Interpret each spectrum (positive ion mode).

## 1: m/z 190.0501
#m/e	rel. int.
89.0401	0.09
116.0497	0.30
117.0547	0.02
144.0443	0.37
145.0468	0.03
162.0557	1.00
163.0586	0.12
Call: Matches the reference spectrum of Kynurenic acid. Formula C10H7NO3, ion [M+H]+, structure O=C(O)c1cc(=O)c2ccccc2[nH]1. Could also be 1-oxo-1,2-dihydroisoquinoline-3-carboxylic acid (O=C(O)c1cc2ccccc2c(=O)[nH]1). Belongs to Organoheterocyclic compounds / Quinolines and derivatives. Elutes at 92 s.
Peaks:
  89.0401 = C7H5+ (loss of C3H3NO3)
  116.0497 = C8H6N+ (loss of C2H2O3)
  144.0443 = C9H6NO+ (loss of CH2O2)
  162.0557 = C9H8NO2+ (loss of CO)

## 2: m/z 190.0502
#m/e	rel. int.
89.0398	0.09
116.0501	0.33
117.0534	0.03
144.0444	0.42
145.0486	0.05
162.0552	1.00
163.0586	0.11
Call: Neutral formula C10H7NO3 ([M+H]+); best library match Kynurenic acid, SMILES O=C(O)c1cc(=O)c2ccccc2[nH]1. Ambiguous: 1-oxo-1,2-dihydroisoquinoline-3-carboxylic acid (O=C(O)c1cc2ccccc2c(=O)[nH]1) fits too. Belongs to Quinolines and derivatives. Elutes at 94 s.
Peaks:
  89.0398 = C7H5+ (loss of C3H3NO3)
  116.0501 = C8H6N+ (loss of C2H2O3)
  144.0444 = C9H6NO+ (loss of CH2O2)
  162.0552 = C9H8NO2+ (loss of CO)

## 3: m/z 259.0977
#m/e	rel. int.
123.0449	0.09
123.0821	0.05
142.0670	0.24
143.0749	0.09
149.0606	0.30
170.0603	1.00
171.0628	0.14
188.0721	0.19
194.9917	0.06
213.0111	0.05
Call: No confident match or formula. Elutes at 120 s.

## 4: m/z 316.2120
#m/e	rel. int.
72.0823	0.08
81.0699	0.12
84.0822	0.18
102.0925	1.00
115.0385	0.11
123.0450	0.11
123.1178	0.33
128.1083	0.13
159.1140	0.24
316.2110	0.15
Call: Likely formula C16H29NO5 ([M+H]+, ion C16H30NO5+). Class: Fatty Acyls. (p = 0.91). Elutes at 151 s.
Peaks:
  72.0823 = C4H10N+
  81.0699 = C6H9+
  84.0822 = C5H10N+
  102.0925 = C5H12NO+
  123.1178 = C9H15+ (loss of C7H15NO5)
  128.1083 = C7H14NO+ (loss of C9H16O4)
  316.2110 = precursor
Ranked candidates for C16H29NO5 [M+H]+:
  COC(=O)CCC(=O)OCCN1C(C)(C)CC(O)CC1(C)C 0.10
  CC1(C)CC(OC(=O)CCCC(=O)O)CC(C)(C)N1CCO (in silico) 0.04
  COC(=O)CCC(=O)OC1CC(C)(C)N(CCO)C(C)(C)C1 (in silico) 0.04
  other 0.82

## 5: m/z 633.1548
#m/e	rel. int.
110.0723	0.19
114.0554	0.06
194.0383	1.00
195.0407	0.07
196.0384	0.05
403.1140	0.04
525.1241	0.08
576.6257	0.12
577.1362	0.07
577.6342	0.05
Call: Unassigned. Elutes at 168 s.

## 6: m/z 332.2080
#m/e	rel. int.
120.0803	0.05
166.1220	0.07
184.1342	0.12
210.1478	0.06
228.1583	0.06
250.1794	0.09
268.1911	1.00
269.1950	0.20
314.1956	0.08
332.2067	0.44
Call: Likely formula C16H29NO6 ([M+H]+, ion C16H30NO6+). (p = 0.94). Elutes at 171 s.
Peaks:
  184.1342 = C10H18NO2+ (loss of C6H12O4)
  268.1911 = C15H26NO3+ (loss of CH2O2 + H2O)
  332.2067 = precursor

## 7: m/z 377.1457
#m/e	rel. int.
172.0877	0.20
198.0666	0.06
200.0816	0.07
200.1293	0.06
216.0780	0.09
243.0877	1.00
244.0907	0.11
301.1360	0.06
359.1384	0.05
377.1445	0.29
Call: C17H20N4O6, seen as [M+H]+; assigned to Riboflavin, Cc1cc2nc3c(=O)[nH]c(=O)nc-3n(CC(O)C(O)C(O)CO)c2cc1C. (p = 0.91). Elutes at 174 s.
Peaks:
  172.0877 = C10H10N3+
  198.0666 = C11H8N3O+ (loss of C6H13NO5)
  216.0780 = C11H10N3O2+ (loss of C6H11NO4)
  359.1384 = C17H19N4O5+ (loss of H2O)
  377.1445 = precursor
Ranked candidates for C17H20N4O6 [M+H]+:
  Riboflavin, Cc1cc2nc3c(=O)[nH]c(=O)nc-3n(CC(O)C(O)C(O)CO)c2cc1C 0.91
  other 0.09

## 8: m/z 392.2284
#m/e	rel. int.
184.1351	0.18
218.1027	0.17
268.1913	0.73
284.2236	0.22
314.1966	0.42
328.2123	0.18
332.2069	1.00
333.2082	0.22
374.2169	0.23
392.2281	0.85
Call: Likely formula C18H33NO8 ([M+H]+, ion C18H34NO8+). (p = 0.90). Elutes at 174 s.
Peaks:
  184.1351 = C10H18NO2+
  218.1027 = C9H16NO5+ (loss of C9H18O3)
  268.1913 = C15H26NO3+ (loss of C3H8O5)
  284.2236 = C16H30NO3+ (loss of C2H4O5)
  314.1966 = C16H28NO5+ (loss of C2H6O3)
  328.2123 = C17H30NO5+ (loss of CH2O2 + H2O)
  332.2069 = C16H30NO6+ (loss of C2H4O2)
  392.2281 = precursor

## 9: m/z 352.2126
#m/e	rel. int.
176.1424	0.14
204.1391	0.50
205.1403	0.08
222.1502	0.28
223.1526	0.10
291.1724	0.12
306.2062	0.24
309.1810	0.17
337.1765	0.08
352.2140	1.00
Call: Composition C19H30NO5+; not identified further. (p = 0.92). Elutes at 184 s.
Peaks:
  204.1391 = C13H18NO+ (loss of C6H12O4)
  222.1502 = C13H20NO2+ (loss of C6H10O3)
  306.2062 = C18H28NO3+ (loss of CH2O2)
  352.2140 = precursor
Ranked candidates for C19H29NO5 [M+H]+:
  CC(CCCCC(=O)Nc1ccccc1)OC1OC(C)C(O)CC1O 0.19
  CC(C)COc1cccc(CC(NC(CC(C)C)C(=O)O)C(=O)O)c1 0.04
  CC(CCC=CCOCc1cccnc1)OC1OC(C)C(O)CC1O 0.03
  other 0.74

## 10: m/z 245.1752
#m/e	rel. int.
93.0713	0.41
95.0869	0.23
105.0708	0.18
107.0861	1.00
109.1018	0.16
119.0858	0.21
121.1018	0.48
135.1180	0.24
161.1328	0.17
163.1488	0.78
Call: Likely formula C13H24O4 ([M+H]+, ion C13H25O4+). Class: Prenol lipids. (p = 0.95). Elutes at 192 s.
Peaks:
  93.0713 = C7H9+ (loss of C6H16O4)
  95.0869 = C7H11+ (loss of C6H14O4)
  105.0708 = C8H9+ (loss of C5H16O4)
  107.0861 = C8H11+ (loss of C5H14O4)
  109.1018 = C8H13+ (loss of C5H12O4)
  119.0858 = C9H11+ (loss of C4H14O4)
  121.1018 = C9H13+ (loss of C4H12O4)
  135.1180 = C10H15+ (loss of C3H10O4)
  161.1328 = C12H17+ (loss of CH8O4)
  163.1488 = C12H19+ (loss of CH6O4)

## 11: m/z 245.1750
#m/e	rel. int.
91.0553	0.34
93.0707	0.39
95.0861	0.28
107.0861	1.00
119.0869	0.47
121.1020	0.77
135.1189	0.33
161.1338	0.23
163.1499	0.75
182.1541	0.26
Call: Likely formula C13H24O4 ([M+H]+, ion C13H25O4+). (p = 0.93). Elutes at 194 s.
Peaks:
  91.0553 = C7H7+ (loss of C6H18O4)
  93.0707 = C7H9+ (loss of C6H16O4)
  95.0861 = C7H11+ (loss of C6H14O4)
  107.0861 = C8H11+ (loss of C5H14O4)
  119.0869 = C9H11+ (loss of C4H14O4)
  121.1020 = C9H13+ (loss of C4H12O4)
  135.1189 = C10H15+ (loss of C3H10O4)
  161.1338 = C12H17+ (loss of CH8O4)
  163.1499 = C12H19+ (loss of CH6O4)

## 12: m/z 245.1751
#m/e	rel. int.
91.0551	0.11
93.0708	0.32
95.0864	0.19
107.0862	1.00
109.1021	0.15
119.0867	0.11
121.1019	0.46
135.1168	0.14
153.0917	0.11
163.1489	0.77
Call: Likely formula C13H24O4 ([M+H]+, ion C13H25O4+). (p = 0.95). Elutes at 195 s.
Peaks:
  91.0551 = C7H7+ (loss of C6H18O4)
  93.0708 = C7H9+ (loss of C6H16O4)
  95.0864 = C7H11+ (loss of C6H14O4)
  107.0862 = C8H11+ (loss of C5H14O4)
  109.1021 = C8H13+ (loss of C5H12O4)
  119.0867 = C9H11+ (loss of C4H14O4)
  121.1019 = C9H13+ (loss of C4H12O4)
  135.1168 = C10H15+ (loss of C3H10O4)
  163.1489 = C12H19+ (loss of CH6O4)

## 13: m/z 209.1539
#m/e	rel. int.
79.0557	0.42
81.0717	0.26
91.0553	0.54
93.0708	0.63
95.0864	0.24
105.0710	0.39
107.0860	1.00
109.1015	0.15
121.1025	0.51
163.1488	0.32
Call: Composition C13H21O2+; not identified further. (p = 1.00). Elutes at 196 s.
Peaks:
  79.0557 = C6H7+ (loss of C7H14O2)
  91.0553 = C7H7+ (loss of C6H14O2)
  93.0708 = C7H9+ (loss of C6H12O2)
  95.0864 = C7H11+ (loss of C6H10O2)
  105.0710 = C8H9+ (loss of C5H12O2)
  107.0860 = C8H11+ (loss of C5H10O2)
  109.1015 = C8H13+ (loss of C5H8O2)
  121.1025 = C9H13+ (loss of C4H8O2)
  163.1488 = C12H19+ (loss of CH2O2)

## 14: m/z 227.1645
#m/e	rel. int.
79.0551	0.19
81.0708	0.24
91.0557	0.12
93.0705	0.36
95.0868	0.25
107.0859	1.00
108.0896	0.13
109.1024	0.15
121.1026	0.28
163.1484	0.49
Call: Composition C13H23O3+; not identified further. (p = 1.00). Elutes at 197 s.
Peaks:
  79.0551 = C6H7+ (loss of C7H16O3)
  81.0708 = C6H9+ (loss of C7H14O3)
  91.0557 = C7H7+ (loss of C6H16O3)
  93.0705 = C7H9+ (loss of C6H14O3)
  95.0868 = C7H11+ (loss of C6H12O3)
  107.0859 = C8H11+ (loss of C5H12O3)
  109.1024 = C8H13+ (loss of C5H10O3)
  121.1026 = C9H13+ (loss of C4H10O3)
  163.1484 = C12H19+ (loss of CH2O2 + H2O)

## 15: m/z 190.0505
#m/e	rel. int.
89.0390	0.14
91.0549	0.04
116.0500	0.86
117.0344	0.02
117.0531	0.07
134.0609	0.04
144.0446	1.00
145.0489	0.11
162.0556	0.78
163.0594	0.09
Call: C10H7NO3, seen as [M+H]+. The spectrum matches Kynurenic acid, c1(C(=O)O)cc(=O)c2ccccc2[nH]1 (MSI level 2). Elutes at 203 s.
Peaks:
  89.0390 = C7H5+ (loss of C3H3NO3)
  116.0500 = C8H6N+ (loss of C2H2O3)
  144.0446 = C9H6NO+ (loss of CH2O2)
  162.0556 = C9H8NO2+ (loss of CO)

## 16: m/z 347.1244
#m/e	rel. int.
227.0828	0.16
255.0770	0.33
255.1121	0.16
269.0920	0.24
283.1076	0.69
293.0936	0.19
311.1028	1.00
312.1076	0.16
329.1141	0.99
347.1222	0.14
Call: Likely formula C17H18N2O6 ([M+H]+, ion C17H19N2O6+). (p = 0.94). Elutes at 208 s.
Peaks:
  227.0828 = C13H11N2O2+ (loss of C4H8O4)
  255.0770 = C14H11N2O3+ (loss of C3H8O3)
  269.0920 = C15H13N2O3+ (loss of C2H6O3)
  293.0936 = C17H13N2O3+ (loss of 3 H2O)
  311.1028 = C17H15N2O4+ (loss of 2 H2O)
  329.1141 = C17H17N2O5+ (loss of H2O)
  347.1222 = precursor

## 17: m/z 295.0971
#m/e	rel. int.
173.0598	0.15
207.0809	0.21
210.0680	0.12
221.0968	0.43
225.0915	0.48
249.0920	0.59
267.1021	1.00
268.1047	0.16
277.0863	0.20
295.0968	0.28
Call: Composition C18H15O4+; not identified further. (p = 1.00). Elutes at 223 s.
Peaks:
  173.0598 = C11H9O2+ (loss of C7H6O2)
  207.0809 = C15H11O+ (loss of C3H4O3)
  210.0680 = C14H10O2+•
  221.0968 = C16H13O+ (loss of C2H2O3)
  225.0915 = C15H13O2+ (loss of C3H2O2)
  249.0920 = C17H13O2+ (loss of CH2O2)
  267.1021 = C17H15O3+ (loss of CO)
  277.0863 = C18H13O3+ (loss of H2O)
  295.0968 = precursor

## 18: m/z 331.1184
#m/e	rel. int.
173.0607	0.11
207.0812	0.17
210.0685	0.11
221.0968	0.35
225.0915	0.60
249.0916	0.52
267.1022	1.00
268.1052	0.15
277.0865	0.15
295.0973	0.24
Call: Likely formula C18H18O6 ([M+H]+, ion C18H19O6+). (p = 1.00). Elutes at 223 s.
Peaks:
  173.0607 = C11H9O2+ (loss of C7H10O4)
  207.0812 = C15H11O+ (loss of C3H8O5)
  210.0685 = C14H10O2+•
  221.0968 = C16H13O+ (loss of C2H6O5)
  225.0915 = C15H13O2+ (loss of C3H6O4)
  249.0916 = C17H13O2+ (loss of CH6O4)
  267.1022 = C17H15O3+ (loss of CH2O2 + H2O)
  277.0865 = C18H13O3+ (loss of 3 H2O)
  295.0973 = C18H15O4+ (loss of 2 H2O)

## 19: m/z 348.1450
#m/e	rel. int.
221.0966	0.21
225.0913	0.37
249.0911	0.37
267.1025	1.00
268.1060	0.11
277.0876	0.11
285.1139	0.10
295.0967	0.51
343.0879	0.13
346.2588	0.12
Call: Likely formula C18H18O6 ([M+NH4]+, ion C18H22NO6+). (p = 0.97). Elutes at 225 s.
Peaks:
  221.0966 = C16H13O+ (loss of C2H9NO5)
  225.0913 = C15H13O2+ (loss of C3H9NO4)
  249.0911 = C17H13O2+ (loss of CH9NO4)
  267.1025 = C17H15O3+ (loss of CH7NO3)
  277.0876 = C18H13O3+ (loss of H9NO3)
  285.1139 = C17H17O4+ (loss of CH5NO2)
  295.0967 = C18H15O4+ (loss of 2 H2O + NH3)

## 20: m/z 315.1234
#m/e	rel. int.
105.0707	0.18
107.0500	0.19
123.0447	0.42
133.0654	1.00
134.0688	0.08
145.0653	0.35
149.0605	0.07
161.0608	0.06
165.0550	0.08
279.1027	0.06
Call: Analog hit: Enterolactone | O=C1OCC(Cc2cccc(O)c2)C1Cc1cccc(O)c1 | [M+H]+ | delta +15.9949 | +O. Formula C18H18O5, [M+H]+. The scaffold is a hypothesis. Elutes at 231 s.
Peaks:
  105.0707 = C8H9+
  107.0500 = C7H7O+
  133.0654 = C9H9O+ (loss of C9H10O4)
  145.0653 = C10H9O+ (loss of C8H10O4)
  149.0605 = C9H9O2+ (loss of C9H10O3)
  161.0608 = C10H9O2+ (loss of C8H10O3)
  165.0550 = C9H9O3+ (loss of C9H10O2)

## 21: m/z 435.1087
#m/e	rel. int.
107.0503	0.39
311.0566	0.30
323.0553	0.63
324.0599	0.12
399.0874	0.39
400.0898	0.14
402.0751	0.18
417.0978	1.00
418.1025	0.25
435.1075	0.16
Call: Likely formula C24H18O8 ([M+H]+, ion C24H19O8+). (p = 0.93). Elutes at 243 s.
Peaks:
  107.0503 = C7H7O+
  311.0566 = C17H11O6+ (loss of C7H8O2)
  323.0553 = C18H11O6+ (loss of C6H8O2)
  399.0874 = C24H15O6+ (loss of 2 H2O)
  402.0751 = C23H14O7+•
  417.0978 = C24H17O7+ (loss of H2O)
  435.1075 = precursor

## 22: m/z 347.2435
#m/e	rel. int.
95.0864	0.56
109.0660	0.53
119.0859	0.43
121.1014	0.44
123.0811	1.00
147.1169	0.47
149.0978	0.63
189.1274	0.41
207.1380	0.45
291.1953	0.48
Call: Likely formula C18H34O6 ([M+H]+, ion C18H35O6+). Class: Fatty Acyls. (p = 0.92). Elutes at 244 s.
Peaks:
  95.0864 = C7H11+
  109.0660 = C7H9O+
  119.0859 = C9H11+
  121.1014 = C9H13+
  123.0811 = C8H11O+
  147.1169 = C11H15+
  149.0978 = C10H13O+ (loss of C8H22O5)
  189.1274 = C13H17O+ (loss of C5H18O5)

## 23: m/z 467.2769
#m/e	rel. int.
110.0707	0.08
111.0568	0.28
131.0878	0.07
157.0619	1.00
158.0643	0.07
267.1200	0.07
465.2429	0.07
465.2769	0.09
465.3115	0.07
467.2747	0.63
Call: Not annotated. Elutes at 245 s.

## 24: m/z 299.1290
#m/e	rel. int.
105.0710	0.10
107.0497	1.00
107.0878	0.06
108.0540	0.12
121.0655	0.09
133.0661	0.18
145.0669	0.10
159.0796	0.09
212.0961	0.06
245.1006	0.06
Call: Level 3: C18H18O4 | [M+H]+ | Enterolactone or isomer | O=C1OCC(Cc2cccc(O)c2)C1Cc1cccc(O)c1. Elutes at 263 s.
Peaks:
  105.0710 = C8H9+ (loss of C10H10O4)
  107.0497 = C7H7O+ (loss of C11H12O3)
  121.0655 = C8H9O+ (loss of C10H10O3)
  133.0661 = C9H9O+ (loss of C9H10O3)
  145.0669 = C10H9O+ (loss of C8H10O3)

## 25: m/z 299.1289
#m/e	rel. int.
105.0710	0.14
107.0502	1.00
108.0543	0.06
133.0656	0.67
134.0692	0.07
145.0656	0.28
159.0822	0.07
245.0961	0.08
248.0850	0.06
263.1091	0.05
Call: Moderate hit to Enterolactone, O=C1OCC(Cc2cccc(O)c2)C1Cc1cccc(O)c1; C18H18O4 as [M+H]+. The formula is firmer than the structure. Elutes at 269 s.
Peaks:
  105.0710 = C8H9+ (loss of C10H10O4)
  107.0502 = C7H7O+ (loss of C11H12O3)
  133.0656 = C9H9O+ (loss of C9H10O3)
  145.0656 = C10H9O+ (loss of C8H10O3)
  159.0822 = C11H11O+ (loss of C7H8O3)
  245.0961 = C18H13O+ (loss of 3 H2O)
  263.1091 = C18H15O2+ (loss of 2 H2O)

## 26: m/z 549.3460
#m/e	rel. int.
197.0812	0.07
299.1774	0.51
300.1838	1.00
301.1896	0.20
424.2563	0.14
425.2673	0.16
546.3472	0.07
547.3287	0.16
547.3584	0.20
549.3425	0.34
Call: Unassigned. Elutes at 278 s.

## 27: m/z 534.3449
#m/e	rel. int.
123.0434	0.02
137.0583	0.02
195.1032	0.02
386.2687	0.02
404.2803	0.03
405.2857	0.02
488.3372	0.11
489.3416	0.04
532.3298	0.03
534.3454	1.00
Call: Unassigned. Elutes at 284 s.

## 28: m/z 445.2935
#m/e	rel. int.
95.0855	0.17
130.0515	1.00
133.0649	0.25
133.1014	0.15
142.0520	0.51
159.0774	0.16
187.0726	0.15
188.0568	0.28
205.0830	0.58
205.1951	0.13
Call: Likely formula C22H40N2O7 ([M+H]+, ion C22H41N2O7+). Class: Carboxylic acids and derivatives. (p = 0.94). Elutes at 321 s.
Peaks:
  95.0855 = C7H11+
  130.0515 = C5H8NO3+
  133.0649 = C9H9O+
  133.1014 = C10H13+
  159.0774 = C6H11N2O3+
  187.0726 = C7H11N2O4+
  188.0568 = C7H10NO5+
  205.0830 = C7H13N2O5+
  205.1951 = C15H25+

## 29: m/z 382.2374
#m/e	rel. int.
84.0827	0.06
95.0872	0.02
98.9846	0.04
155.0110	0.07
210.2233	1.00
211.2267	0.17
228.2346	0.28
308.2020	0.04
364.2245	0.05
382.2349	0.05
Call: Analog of LPE O-16:1; mass difference -56.0626, -C4H8. Ion C17H37NO6P+, neutral C17H36NO6P. Likely change: C4H8 fewer (shorter chain). The link is tentative. Elutes at 326 s.
Peaks:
  95.0872 = C7H11+
  98.9846 = H4O4P+
  155.0110 = C3H8O5P+
  210.2233 = C14H28N+ (loss of C3H9O6P)
  228.2346 = C14H30NO+ (loss of C3H7O5P)
  308.2020 = C14H31NO4P+ (loss of C3H6O2)
  364.2245 = C17H35NO5P+ (loss of H2O)
  382.2349 = precursor

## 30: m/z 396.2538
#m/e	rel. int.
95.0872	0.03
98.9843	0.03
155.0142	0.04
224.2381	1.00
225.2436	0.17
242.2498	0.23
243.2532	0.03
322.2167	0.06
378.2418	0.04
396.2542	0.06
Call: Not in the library, but it fragments like LPE O-16:1 offset by -42.0470 = -C3H6. So [M+H]+ of C18H38NO6P. The scaffold is a hypothesis. Elutes at 338 s.
Peaks:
  95.0872 = C7H11+
  98.9843 = H4O4P+
  224.2381 = C15H30N+ (loss of C3H9O6P)
  242.2498 = C15H32NO+ (loss of C3H7O5P)
  322.2167 = C15H33NO4P+ (loss of C3H6O2)
  378.2418 = C18H37NO5P+ (loss of H2O)
  396.2542 = precursor

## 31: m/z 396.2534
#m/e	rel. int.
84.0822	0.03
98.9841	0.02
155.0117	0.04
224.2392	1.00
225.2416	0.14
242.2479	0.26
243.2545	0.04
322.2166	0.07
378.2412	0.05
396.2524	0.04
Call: Level 3: related to LPE O-16:1, with -C3H6 (-42.0470 Da). Ion C18H39NO6P+, neutral C18H38NO6P. Likely change: C3H6 fewer (shorter chain). Treat the relationship as a lead only. Elutes at 339 s.
Peaks:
  84.0822 = C5H10N+
  98.9841 = H4O4P+
  155.0117 = C3H8O5P+
  224.2392 = C15H30N+ (loss of C3H9O6P)
  242.2479 = C15H32NO+ (loss of C3H7O5P)
  322.2166 = C15H33NO4P+ (loss of C3H6O2)
  378.2412 = C18H37NO5P+ (loss of H2O)
  396.2524 = precursor

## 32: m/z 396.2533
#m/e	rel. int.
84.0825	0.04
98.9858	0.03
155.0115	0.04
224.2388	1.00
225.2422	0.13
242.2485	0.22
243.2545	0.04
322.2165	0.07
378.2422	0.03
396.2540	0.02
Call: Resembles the [M+H]+ spectrum of LPE O-16:1 (m/z 438.2979); the precursor differs by -C3H6. So [M+H]+ of C18H38NO6P. Suggests C3H6 fewer (shorter chain). Elutes at 341 s.
Peaks:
  84.0825 = C5H10N+
  98.9858 = H4O4P+
  155.0115 = C3H8O5P+
  224.2388 = C15H30N+ (loss of C3H9O6P)
  242.2485 = C15H32NO+ (loss of C3H7O5P)
  322.2165 = C15H33NO4P+ (loss of C3H6O2)
  378.2422 = C18H37NO5P+ (loss of H2O)
  396.2540 = precursor

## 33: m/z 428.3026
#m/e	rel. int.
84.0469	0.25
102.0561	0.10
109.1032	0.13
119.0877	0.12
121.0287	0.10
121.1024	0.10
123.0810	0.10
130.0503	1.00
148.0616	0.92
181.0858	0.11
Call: Likely formula C23H41NO6 ([M+H]+, ion C23H42NO6+). Class: Carboxylic acids and derivatives. (p = 0.95). Elutes at 354 s.
Peaks:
  102.0561 = C4H8NO2+
  121.0287 = C7H5O2+
  121.1024 = C9H13+
  123.0810 = C8H11O+
  130.0503 = C5H8NO3+
  148.0616 = C5H10NO4+

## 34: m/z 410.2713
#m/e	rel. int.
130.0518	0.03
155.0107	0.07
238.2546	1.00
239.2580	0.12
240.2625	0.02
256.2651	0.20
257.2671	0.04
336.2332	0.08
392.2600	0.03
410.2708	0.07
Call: Ion C26H36NO3+; neutral C26H35NO3, RDBE 10; structure open. Elutes at 357 s.
Peaks:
  336.2332 = C23H30NO+ (loss of C3H6O2)
  410.2708 = precursor

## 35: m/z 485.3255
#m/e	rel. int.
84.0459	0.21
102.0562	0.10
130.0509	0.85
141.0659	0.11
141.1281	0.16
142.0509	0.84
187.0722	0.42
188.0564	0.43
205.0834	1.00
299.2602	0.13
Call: Likely formula C25H44N2O7 ([M+H]+, ion C25H45N2O7+). (p = 0.99). Elutes at 363 s.
Peaks:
  84.0459 = C4H6NO+
  102.0562 = C4H8NO2+
  130.0509 = C5H8NO3+
  141.0659 = C6H9N2O2+
  141.1281 = C9H17O+
  142.0509 = C6H8NO3+
  187.0722 = C7H11N2O4+
  188.0564 = C7H10NO5+
  205.0834 = C7H13N2O5+
  299.2602 = C18H35O3+ (loss of C7H10N2O4)

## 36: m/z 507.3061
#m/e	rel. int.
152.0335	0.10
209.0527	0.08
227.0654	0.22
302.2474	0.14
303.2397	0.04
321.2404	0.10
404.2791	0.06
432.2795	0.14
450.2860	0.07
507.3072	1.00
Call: Likely formula C25H44N2O7 ([M+Na]+, ion C25H44N2NaO7+). Class: Carboxylic acids and derivatives. (p = 0.93). Elutes at 364 s.
Peaks:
  152.0335 = C5H7NNaO3+
  227.0654 = C7H12N2NaO5+
  302.2474 = C18H33NNaO+
  404.2791 = C22H39NNaO4+ (loss of C3H5NO3)
  432.2795 = C25H38NO5+ (loss of H6NNaO2)
  507.3072 = precursor
Ranked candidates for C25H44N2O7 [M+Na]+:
  O=CCCCCCCCCCCCCCCCCC(=O)NC(CCC(=O)NCC(=O)O)C(=O)O 0.43
  other 0.57

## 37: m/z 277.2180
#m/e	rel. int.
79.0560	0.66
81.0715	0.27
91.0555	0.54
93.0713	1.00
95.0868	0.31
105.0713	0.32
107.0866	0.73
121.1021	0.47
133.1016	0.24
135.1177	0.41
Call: Composition C18H29O2+; not identified further. Class: Fatty Acyls. (p = 1.00). Elutes at 367 s.
Peaks:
  81.0715 = C6H9+ (loss of C12H20O2)
  91.0555 = C7H7+ (loss of C11H22O2)
  93.0713 = C7H9+ (loss of C11H20O2)
  95.0868 = C7H11+ (loss of C11H18O2)
  105.0713 = C8H9+ (loss of C10H20O2)
  107.0866 = C8H11+ (loss of C10H18O2)
  121.1021 = C9H13+ (loss of C9H16O2)
  133.1016 = C10H13+ (loss of C8H16O2)
  135.1177 = C10H15+ (loss of C8H14O2)

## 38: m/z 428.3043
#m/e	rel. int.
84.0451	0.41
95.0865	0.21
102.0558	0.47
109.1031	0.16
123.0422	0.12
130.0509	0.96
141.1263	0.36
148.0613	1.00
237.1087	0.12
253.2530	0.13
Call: Likely formula C23H41NO6 ([M+H]+, ion C23H42NO6+). Class: Carboxylic acids and derivatives. (p = 0.90). Elutes at 382 s.
Peaks:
  84.0451 = C4H6NO+
  95.0865 = C7H11+
  102.0558 = C4H8NO2+
  130.0509 = C5H8NO3+
  148.0613 = C5H10NO4+
  253.2530 = C17H33O+ (loss of C6H9NO5)

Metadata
Source: Ceratotherium simum simum
Mass spectrometer: maXis
Study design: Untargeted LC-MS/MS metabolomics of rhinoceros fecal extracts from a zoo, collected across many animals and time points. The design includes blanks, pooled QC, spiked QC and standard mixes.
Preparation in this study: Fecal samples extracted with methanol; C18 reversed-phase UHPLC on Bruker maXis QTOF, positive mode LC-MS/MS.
Material: feces
Method: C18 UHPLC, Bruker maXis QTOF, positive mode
Extract: methanol
Project: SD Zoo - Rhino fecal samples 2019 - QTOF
Tags: rhino, transition, fecal metabolome
